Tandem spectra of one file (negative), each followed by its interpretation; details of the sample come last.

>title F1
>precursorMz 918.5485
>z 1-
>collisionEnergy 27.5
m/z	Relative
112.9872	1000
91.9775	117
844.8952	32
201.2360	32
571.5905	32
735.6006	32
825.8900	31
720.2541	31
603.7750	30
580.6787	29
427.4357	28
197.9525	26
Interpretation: Composition C48H82NNaO12P-; not identified further. Another ion of the same compound would help confirm this. RT = 7.7 min

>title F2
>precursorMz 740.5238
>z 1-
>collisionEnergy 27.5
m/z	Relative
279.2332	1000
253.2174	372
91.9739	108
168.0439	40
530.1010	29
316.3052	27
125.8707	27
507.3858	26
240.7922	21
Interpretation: Likely formula C41H76NO8P ([M-H]-, ion C41H75NO8P-). Likely class: Glycerophospholipids. RT = 7.7 min.
Peak assignments: 279.2332 C18H31O2-; 253.2174 C16H29O2-; 168.0439 C4H11NO4P-

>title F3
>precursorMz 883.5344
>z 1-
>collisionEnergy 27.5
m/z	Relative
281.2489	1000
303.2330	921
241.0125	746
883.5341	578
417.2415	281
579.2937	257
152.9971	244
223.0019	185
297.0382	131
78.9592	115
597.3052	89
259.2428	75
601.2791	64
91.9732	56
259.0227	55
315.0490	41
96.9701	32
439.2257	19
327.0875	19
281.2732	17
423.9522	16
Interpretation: Fragments are those of a phosphatidylinositol. Mass fits PI 18:1_20:4, C47H81O13P, as [M-H]-. Chain lengths come from the fragments; sn-positions and double-bond positions are open. RT = 8.0 min.
Peak assignments: 883.5341 C47H80O13P- (precursor); 601.2791 C29H46O11P-; 597.3052 C27H50O12P-; 579.2937 C27H48O11P-; 417.2415 C21H38O6P-; 315.0490 C9H16O10P-; 303.2330 C20H31O2-; 297.0382 C9H14O9P-; 281.2489 C18H33O2-; 259.2428 C19H31-; 259.0227 C6H12O9P-; 241.0125 C6H10O8P-; 223.0019 C6H8O7P-; 152.9971 C3H6O5P-; 78.9592 O3P-

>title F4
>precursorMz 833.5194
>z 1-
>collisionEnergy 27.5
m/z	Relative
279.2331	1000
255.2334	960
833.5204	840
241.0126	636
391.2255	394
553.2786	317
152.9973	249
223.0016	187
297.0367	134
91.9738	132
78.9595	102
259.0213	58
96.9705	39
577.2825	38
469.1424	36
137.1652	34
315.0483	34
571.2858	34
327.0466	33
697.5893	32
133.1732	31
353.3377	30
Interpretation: Head-group and chain ions give phosphatidylinositol: PI 16:0_18:2, C43H79O13P, [M-H]-. RT = 8.1 min.
Peak assignments: 833.5204 C43H78O13P- (precursor); 553.2786 C25H46O11P-; 391.2255 C19H36O6P-; 279.2331 C18H31O2-; 255.2334 C16H31O2-; 241.0126 C6H10O8P-; 223.0016 C6H8O7P-; 152.9973 C3H6O5P-; 78.9595 O3P-

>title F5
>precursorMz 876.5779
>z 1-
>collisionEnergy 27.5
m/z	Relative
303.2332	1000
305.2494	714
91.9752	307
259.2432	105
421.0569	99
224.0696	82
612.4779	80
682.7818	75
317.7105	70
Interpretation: Likely formula C48H82NO8P ([M+HCOO]-, ion C49H83NO10P-). Likely class: Glycerophospholipids. RT = 8.2 min.
Peak assignments: 612.4779 C35H67NO5P-; 305.2494 C20H33O2-; 303.2332 C20H31O2-; 259.2432 C19H31-; 224.0696 C7H15NO5P-

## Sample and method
Acquired on: Thermo Q Exactive Orbitrap
Run type: pooled QC
Sample: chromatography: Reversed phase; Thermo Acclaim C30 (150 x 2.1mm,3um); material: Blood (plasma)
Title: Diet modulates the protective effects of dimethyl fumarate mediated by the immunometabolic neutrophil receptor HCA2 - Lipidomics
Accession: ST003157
